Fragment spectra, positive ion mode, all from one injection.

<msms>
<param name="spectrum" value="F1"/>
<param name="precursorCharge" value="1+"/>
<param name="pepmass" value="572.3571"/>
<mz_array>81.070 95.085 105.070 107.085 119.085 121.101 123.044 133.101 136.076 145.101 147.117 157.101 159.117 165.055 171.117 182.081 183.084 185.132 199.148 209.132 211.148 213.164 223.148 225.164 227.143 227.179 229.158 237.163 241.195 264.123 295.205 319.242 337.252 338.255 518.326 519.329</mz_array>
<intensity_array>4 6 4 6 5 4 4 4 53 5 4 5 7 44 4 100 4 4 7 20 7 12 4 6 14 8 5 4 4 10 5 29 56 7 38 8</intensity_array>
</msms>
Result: [M+H]+ of Tyr-CA (C33H49NO7); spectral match. CC(CCC(=O)NC(Cc1ccc(O)cc1)C(=O)O)C1CCC2C3C(O)CC4CC(O)CCC4(C)C3CC(O)C12C. Retention time: 285 s.
Annotated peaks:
  518.326 C33H44NO4+ (loss of 3 H2O)
  337.252 C24H33O+
  319.242 C24H31+
  295.205 C21H27O+
  264.123 C14H18NO4+
  241.195 C18H25+
  237.163 C18H21+
  229.158 C16H21O+
  227.179 C17H23+
  227.143 C16H19O+
  225.164 C17H21+
  223.148 C17H19+
  213.164 C16H21+
  211.148 C16H19+
  209.132 C16H17+
  199.148 C15H19+
  185.132 C14H17+
  182.081 C9H12NO3+
  171.117 C13H15+
  165.055 C9H9O3+
  159.117 C12H15+
  157.101 C12H13+
  147.117 C11H15+
  145.101 C11H13+
  136.076 C8H10NO+ tyrosine immonium
  133.101 C10H13+
  123.044 C7H7O2+
  121.101 C9H13+
  119.085 C9H11+
  107.085 C8H11+
  105.070 C8H9+
  95.085 C7H11+
  81.070 C6H9+

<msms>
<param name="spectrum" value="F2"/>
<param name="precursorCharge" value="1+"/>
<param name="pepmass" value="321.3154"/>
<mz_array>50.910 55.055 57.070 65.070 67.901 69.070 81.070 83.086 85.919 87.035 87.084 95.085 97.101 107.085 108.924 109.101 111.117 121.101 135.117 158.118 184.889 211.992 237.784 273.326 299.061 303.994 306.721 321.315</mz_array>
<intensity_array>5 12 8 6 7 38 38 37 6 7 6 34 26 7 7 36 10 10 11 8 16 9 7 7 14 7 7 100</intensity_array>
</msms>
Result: Ion formula C22H41O+; adduct and structure open. Retention time: 542 s.
Annotated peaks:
  321.315 C22H41O+ precursor
  135.117 C10H15+ (loss of C12H26O)
  121.101 C9H13+
  111.117 C8H15+
  109.101 C8H13+
  107.085 C8H11+
  97.101 C7H13+
  95.085 C7H11+
  83.086 C6H11+
  81.070 C6H9+
  69.070 C5H9+
  57.070 C4H9+
  55.055 C4H7+

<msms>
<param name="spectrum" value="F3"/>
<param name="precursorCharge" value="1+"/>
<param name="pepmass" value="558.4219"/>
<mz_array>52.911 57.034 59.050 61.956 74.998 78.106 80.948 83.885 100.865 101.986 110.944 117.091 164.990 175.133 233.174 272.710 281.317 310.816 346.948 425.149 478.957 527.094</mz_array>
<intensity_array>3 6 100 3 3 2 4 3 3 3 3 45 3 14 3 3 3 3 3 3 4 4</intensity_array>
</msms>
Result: C27H56O10, seen as [M+NH4]+; assigned to PPG (9), CC(O)COC(C)COC(C)COC(C)COC(C)COC(C)COC(C)COC(C)COC(C)CO. Likely class: Organooxygen compounds. Retention time: 299 s.
Ranked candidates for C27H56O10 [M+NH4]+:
  PPG (9), CC(O)COC(C)COC(C)COC(C)COC(C)COC(C)COC(C)COC(C)COC(C)CO: 95%
  other: 5%
Annotated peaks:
  175.133 C9H19O3+
  117.091 C6H13O2+
  59.050 C3H7O+
  57.034 C3H5O+

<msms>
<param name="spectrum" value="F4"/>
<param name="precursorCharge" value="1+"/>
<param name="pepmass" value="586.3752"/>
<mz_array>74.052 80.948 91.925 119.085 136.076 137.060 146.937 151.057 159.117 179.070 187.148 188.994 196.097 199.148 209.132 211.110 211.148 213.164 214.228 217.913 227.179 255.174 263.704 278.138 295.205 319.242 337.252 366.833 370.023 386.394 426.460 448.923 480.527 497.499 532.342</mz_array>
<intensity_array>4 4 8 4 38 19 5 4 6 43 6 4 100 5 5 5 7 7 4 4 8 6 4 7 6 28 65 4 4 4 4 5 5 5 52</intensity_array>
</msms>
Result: C34H52NO7+; most likely C34H51NO7 as [M+H]+. No structure assigned. Likely class: Steroids and steroid derivatives. Retention time: 310 s.
Ranked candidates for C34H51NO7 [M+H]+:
  COC(=O)C(Cc1ccc(O)cc1)NC(=O)CCC(C)C1CCC2C3C(O)CC4CC(O)CCC4(C)C3CC(O)C12C (in silico): 11%
  COc1ccc(CC(NC(=O)CCC(C)C2CCC3C4C(O)CC5CC(O)CCC5(C)C4CC(O)C23C)C(=O)O)cc1 (in silico): 8%
  CC(CCC(=O)O)C1CCC2C3C(O)CC4CC(OCCNC(=O)Cc5ccc(O)cc5)CCC4(C)C3CC(O)C12C: 4%
  other: 77%
Annotated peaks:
  532.342 C34H46NO4+ (loss of 3 H2O)
  337.252 C24H33O+
  319.242 C24H31+
  295.205 C21H27O+
  278.138 C15H20NO4+
  255.174 C18H23O+
  227.179 C17H23+
  213.164 C16H21+
  211.148 C16H19+
  209.132 C16H17+
  199.148 C15H19+
  196.097 C10H14NO3+
  187.148 C14H19+
  179.070 C10H11O3+
  159.117 C12H15+
  137.060 C8H9O2+
  136.076 C8H10NO+
  119.085 C9H11+

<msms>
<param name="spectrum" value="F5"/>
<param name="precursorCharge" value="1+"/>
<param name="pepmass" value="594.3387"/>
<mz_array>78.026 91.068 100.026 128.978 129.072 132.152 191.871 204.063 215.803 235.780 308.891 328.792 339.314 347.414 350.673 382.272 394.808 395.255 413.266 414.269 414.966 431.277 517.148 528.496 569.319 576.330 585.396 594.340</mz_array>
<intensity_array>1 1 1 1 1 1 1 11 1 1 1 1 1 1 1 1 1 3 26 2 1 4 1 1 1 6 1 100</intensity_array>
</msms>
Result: Formula C33H49NO7, ion [M+Na]+. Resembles Tyr-CA (CC(CCC(=O)NC(Cc1ccc(O)cc1)C(=O)O)C1CCC2C3C(O)CC4CC(O)CCC4(C)C3CC(O)C12C) but not peak for peak; possibly an isomer. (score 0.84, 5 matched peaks). Retention time: 288 s.
Annotated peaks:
  594.340 C33H49NNaO7+ precursor
  576.330 C33H47NNaO6+ (loss of H2O)
  431.277 C24H40NaO5+ (loss of C9H9NO2)
  413.266 C24H38NaO4+ (loss of C9H11NO3)
  395.255 C24H36NaO3+ (loss of C9H13NO4)
  204.063 C9H11NNaO3+

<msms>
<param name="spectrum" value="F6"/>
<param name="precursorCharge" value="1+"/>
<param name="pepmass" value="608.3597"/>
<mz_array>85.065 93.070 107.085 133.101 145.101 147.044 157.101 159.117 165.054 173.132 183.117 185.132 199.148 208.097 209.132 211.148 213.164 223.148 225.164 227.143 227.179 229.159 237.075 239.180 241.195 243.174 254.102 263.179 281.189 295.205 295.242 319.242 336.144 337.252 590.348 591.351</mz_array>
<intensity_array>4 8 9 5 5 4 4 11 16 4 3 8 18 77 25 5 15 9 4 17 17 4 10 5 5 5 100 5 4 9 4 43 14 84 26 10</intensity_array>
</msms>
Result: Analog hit: Ldopa-ca | CC(CCC(=O)NC(Cc1ccc(O)c(O)c1)C(=O)O)C1CCC2C3C(O)CC4CC(O)CCC4(C)C3CC(O)C12C | [M+H-2H2O]+ | delta +56.0262 | +C3H4O. That gives C36H50NO7+. The link is tentative. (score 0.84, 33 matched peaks). Retention time: 330 s.
Annotated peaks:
  590.348 C36H48NO6+ (loss of H2O)
  337.252 C24H33O+
  336.144 C17H22NO6+
  319.242 C24H31+
  295.242 C22H31+
  295.205 C21H27O+
  281.189 C20H25O+
  263.179 C20H23+
  254.102 C12H16NO5+
  243.174 C17H23O+
  241.195 C18H25+
  239.180 C18H23+
  237.075 C12H13O5+
  229.159 C16H21O+
  227.179 C17H23+
  227.143 C16H19O+
  225.164 C17H21+
  213.164 C16H21+
  209.132 C16H17+
  208.097 C11H14NO3+
  199.148 C15H19+
  185.132 C14H17+
  159.117 C12H15+
  157.101 C12H13+
  133.101 C10H13+
  107.085 C8H11+
  85.065 C5H9O+

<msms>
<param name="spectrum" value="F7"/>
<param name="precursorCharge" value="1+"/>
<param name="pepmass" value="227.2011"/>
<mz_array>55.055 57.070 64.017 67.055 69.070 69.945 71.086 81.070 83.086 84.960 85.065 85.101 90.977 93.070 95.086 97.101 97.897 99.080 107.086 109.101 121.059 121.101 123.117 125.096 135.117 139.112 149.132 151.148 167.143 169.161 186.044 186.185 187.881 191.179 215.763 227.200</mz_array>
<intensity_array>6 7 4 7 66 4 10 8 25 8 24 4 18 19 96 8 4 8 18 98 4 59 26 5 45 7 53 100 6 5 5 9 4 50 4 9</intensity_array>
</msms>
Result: C14H27O2+; most likely C14H26O2 as [M+H]+. No structure assigned. Retention time: 334 s.
Annotated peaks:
  227.200 C14H27O2+ precursor
  191.179 C14H23+ (loss of 2 H2O)
  167.143 C11H19O+ (loss of C3H8O)
  151.148 C11H19+ (loss of C3H8O2)
  149.132 C11H17+ (loss of C3H10O2)
  139.112 C9H15O+ (loss of C5H12O)
  125.096 C8H13O+ (loss of C6H14O)
  123.117 C9H15+ (loss of C5H12O2)
  121.101 C9H13+ (loss of C5H14O2)
  109.101 C8H13+ (loss of C6H14O2)
  107.086 C8H11+ (loss of C6H16O2)
  99.080 C6H11O+ (loss of C8H16O)
  97.101 C7H13+ (loss of C7H14O2)
  95.086 C7H11+ (loss of C7H16O2)
  93.070 C7H9+ (loss of C7H18O2)
  85.101 C6H13+ (loss of C8H14O2)
  85.065 C5H9O+ (loss of C9H18O)
  83.086 C6H11+ (loss of C8H16O2)
  81.070 C6H9+ (loss of C8H18O2)
  71.086 C5H11+ (loss of C9H16O2)
  69.070 C5H9+ (loss of C9H18O2)
  67.055 C5H7+ (loss of C9H20O2)
  57.070 C4H9+ (loss of C10H18O2)
  55.055 C4H7+ (loss of C10H20O2)

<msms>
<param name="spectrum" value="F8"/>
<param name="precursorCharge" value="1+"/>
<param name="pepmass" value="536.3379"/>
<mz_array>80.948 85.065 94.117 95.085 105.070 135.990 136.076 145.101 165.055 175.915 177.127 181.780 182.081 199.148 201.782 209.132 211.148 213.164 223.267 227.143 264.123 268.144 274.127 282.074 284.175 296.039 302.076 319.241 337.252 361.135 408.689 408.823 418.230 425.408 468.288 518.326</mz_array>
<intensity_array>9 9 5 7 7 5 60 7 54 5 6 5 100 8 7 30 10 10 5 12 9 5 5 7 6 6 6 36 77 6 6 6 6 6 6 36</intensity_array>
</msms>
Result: Ion formula C33H46NO5+; adduct and structure open. Likely class: Steroids and steroid derivatives. Retention time: 291 s.
Annotated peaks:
  518.326 C33H44NO4+ (loss of H2O)
  337.252 C24H33O+ (loss of C9H13NO4)
  319.241 C24H31+
  264.123 C14H18NO4+
  227.143 C16H19O+
  213.164 C16H21+
  211.148 C16H19+
  209.132 C16H17+
  199.148 C15H19+
  182.081 C9H12NO3+
  177.127 C12H17O+
  165.055 C9H9O3+
  145.101 C11H13+
  136.076 C8H10NO+
  105.070 C8H9+
  95.085 C7H11+
  85.065 C5H9O+

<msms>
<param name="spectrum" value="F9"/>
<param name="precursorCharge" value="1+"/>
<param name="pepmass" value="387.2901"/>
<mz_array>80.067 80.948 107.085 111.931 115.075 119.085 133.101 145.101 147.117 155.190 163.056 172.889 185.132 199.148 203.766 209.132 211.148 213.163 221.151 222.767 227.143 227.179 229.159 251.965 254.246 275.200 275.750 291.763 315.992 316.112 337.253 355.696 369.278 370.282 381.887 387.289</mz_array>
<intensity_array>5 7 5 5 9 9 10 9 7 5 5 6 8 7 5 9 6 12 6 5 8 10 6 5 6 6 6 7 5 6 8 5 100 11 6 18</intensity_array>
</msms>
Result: Ion formula C25H39O3+; adduct and structure open. Likely class: Steroids and steroid derivatives. Retention time: 342 s.
Annotated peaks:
  387.289 C25H39O3+ precursor
  369.278 C25H37O2+ (loss of H2O)
  337.253 C24H33O+ (loss of CH6O2)
  275.200 C18H27O2+ (loss of C7H12O)
  229.159 C16H21O+ (loss of C9H18O2)
  227.179 C17H23+ (loss of C8H16O3)
  227.143 C16H19O+ (loss of C9H20O2)
  213.163 C16H21+ (loss of C9H18O3)
  211.148 C16H19+ (loss of C9H20O3)
  209.132 C16H17+ (loss of C9H22O3)
  199.148 C15H19+ (loss of C10H20O3)
  185.132 C14H17+
  147.117 C11H15+
  145.101 C11H13+
  133.101 C10H13+
  119.085 C9H11+
  115.075 C6H11O2+
  107.085 C8H11+

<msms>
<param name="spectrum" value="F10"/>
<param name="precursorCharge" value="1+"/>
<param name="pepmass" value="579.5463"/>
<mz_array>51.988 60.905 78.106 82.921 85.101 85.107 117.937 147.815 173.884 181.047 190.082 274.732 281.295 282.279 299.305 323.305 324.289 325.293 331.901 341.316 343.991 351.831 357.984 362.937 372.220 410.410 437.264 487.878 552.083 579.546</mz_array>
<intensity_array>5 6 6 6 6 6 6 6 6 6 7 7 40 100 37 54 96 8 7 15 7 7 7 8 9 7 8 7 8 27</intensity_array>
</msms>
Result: C36H71N2O3+; most likely C36H70N2O3 as [M+H]+. No structure assigned. Likely class: Fatty Acyls. Retention time: 581 s.
Ranked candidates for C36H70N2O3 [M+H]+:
  CCCCCCCCCCCCCCCC(=O)NCCN(C(C)=O)C(=O)CCCCCCCCCCCCCCC (in silico): 22%
  other: 78%
Annotated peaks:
  579.546 C36H71N2O3+ precursor
  341.316 C20H41N2O2+
  324.289 C20H38NO2+
  323.305 C20H39N2O+
  299.305 C18H39N2O+
  282.279 C18H36NO+
  281.295 C18H37N2+
  85.101 C6H13+

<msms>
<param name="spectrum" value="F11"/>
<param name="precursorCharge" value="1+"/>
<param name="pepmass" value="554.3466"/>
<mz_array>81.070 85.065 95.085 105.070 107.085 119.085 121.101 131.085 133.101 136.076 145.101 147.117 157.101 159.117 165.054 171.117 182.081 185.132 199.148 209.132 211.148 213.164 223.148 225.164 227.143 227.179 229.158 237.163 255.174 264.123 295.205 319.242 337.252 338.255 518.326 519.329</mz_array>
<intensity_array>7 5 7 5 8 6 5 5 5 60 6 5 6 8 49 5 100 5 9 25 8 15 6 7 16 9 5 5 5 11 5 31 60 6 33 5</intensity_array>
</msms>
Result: C33H49NO7, seen as [M+H-H2O]+. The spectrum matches Tyr-CA, CC(CCC(=O)NC(Cc1ccc(O)cc1)C(=O)O)C1CCC2C3C(O)CC4CC(O)CCC4(C)C3CC(O)C12C (MSI level 2). Retention time: 285 s.
Annotated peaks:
  518.326 C33H44NO4+ (loss of 2 H2O)
  337.252 C24H33O+
  319.242 C24H31+
  295.205 C21H27O+
  264.123 C14H18NO4+
  255.174 C18H23O+
  237.163 C18H21+
  229.158 C16H21O+
  227.179 C17H23+
  227.143 C16H19O+
  225.164 C17H21+
  223.148 C17H19+
  213.164 C16H21+
  211.148 C16H19+
  209.132 C16H17+
  199.148 C15H19+
  185.132 C14H17+
  182.081 C9H12NO3+
  165.054 C9H9O3+
  159.117 C12H15+
  157.101 C12H13+
  147.117 C11H15+
  145.101 C11H13+
  136.076 C8H10NO+ tyrosine immonium
  131.085 C10H11+
  121.101 C9H13+
  119.085 C9H11+
  107.085 C8H11+
  105.070 C8H9+
  95.085 C7H11+
  81.070 C6H9+

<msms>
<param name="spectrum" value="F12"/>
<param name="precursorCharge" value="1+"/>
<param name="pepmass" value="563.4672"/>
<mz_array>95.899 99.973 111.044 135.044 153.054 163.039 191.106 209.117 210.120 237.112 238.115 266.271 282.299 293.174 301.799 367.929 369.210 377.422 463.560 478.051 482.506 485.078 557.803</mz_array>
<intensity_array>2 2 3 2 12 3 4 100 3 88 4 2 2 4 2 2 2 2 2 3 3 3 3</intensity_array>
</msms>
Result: Ion formula C35H63O5+; adduct and structure open. Retention time: 618 s.
Annotated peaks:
  293.174 C17H25O4+
  237.112 C13H17O4+
  209.117 C12H17O3+
  153.054 C8H9O3+

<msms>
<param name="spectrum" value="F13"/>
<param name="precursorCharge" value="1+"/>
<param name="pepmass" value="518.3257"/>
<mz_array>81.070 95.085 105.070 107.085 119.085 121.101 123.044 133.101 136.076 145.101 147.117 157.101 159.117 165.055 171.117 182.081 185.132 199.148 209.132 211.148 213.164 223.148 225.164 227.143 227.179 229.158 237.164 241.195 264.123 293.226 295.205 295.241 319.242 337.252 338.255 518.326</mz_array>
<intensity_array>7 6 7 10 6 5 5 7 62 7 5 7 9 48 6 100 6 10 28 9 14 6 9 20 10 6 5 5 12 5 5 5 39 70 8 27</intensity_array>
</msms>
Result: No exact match. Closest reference: Tyr-DCA, CC(CCC(=O)NC(Cc1ccc(O)cc1)C(=O)O)C1CCC2C3CCC4CC(O)CCC4(C)C3CC(O)C12C ([M+H-2H2O]+ 520.3421), shifted by -2.0157 (-H2). Ion formula C33H44NO4+. The link is tentative. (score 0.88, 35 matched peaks) Possibly an in-source product of F11. Retention time: 285 s.
Annotated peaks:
  518.326 C33H44NO4+ precursor
  337.252 C24H33O+ (loss of C9H11NO3)
  319.242 C24H31+ (loss of C9H13NO4)
  295.205 C21H27O+
  264.123 C14H18NO4+
  241.195 C18H25+
  237.164 C18H21+
  229.158 C16H21O+
  227.179 C17H23+
  227.143 C16H19O+
  225.164 C17H21+
  223.148 C17H19+
  213.164 C16H21+
  211.148 C16H19+
  209.132 C16H17+
  199.148 C15H19+
  185.132 C14H17+
  182.081 C9H12NO3+
  171.117 C13H15+
  165.055 C9H9O3+
  159.117 C12H15+
  157.101 C12H13+
  147.117 C11H15+
  145.101 C11H13+
  136.076 C8H10NO+
  133.101 C10H13+
  121.101 C9H13+
  119.085 C9H11+
  107.085 C8H11+
  105.070 C8H9+
  95.085 C7H11+
  81.070 C6H9+

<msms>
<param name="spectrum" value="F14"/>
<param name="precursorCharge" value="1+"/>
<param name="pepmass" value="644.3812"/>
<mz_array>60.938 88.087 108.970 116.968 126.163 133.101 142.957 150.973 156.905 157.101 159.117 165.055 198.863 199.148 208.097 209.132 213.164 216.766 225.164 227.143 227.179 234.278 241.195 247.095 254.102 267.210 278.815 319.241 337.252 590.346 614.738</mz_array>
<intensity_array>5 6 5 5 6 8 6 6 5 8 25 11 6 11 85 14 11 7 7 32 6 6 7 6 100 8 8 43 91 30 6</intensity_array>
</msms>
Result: Formula only (level 4): C36H53NO9, [M+H]+. Retention time: 330 s.
Annotated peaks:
  590.346 C36H48NO6+ (loss of 3 H2O)
  337.252 C24H33O+
  319.241 C24H31+
  267.210 C20H27+
  254.102 C12H16NO5+
  241.195 C18H25+
  227.179 C17H23+
  227.143 C16H19O+
  225.164 C17H21+
  213.164 C16H21+
  209.132 C16H17+
  208.097 C11H14NO3+
  199.148 C15H19+
  165.055 C9H9O3+
  159.117 C12H15+
  157.101 C12H13+
  133.101 C10H13+

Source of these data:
MS platform: Q Exactive
Sample metadata: run type: standard; material: cholic acid conjugated with Tyr; method: C18 reverse phase, positive ESI, Q Exactive
Project: ONR Primary Bile acids
Tags: GNPS, Metabolomics, Bile acids
Repository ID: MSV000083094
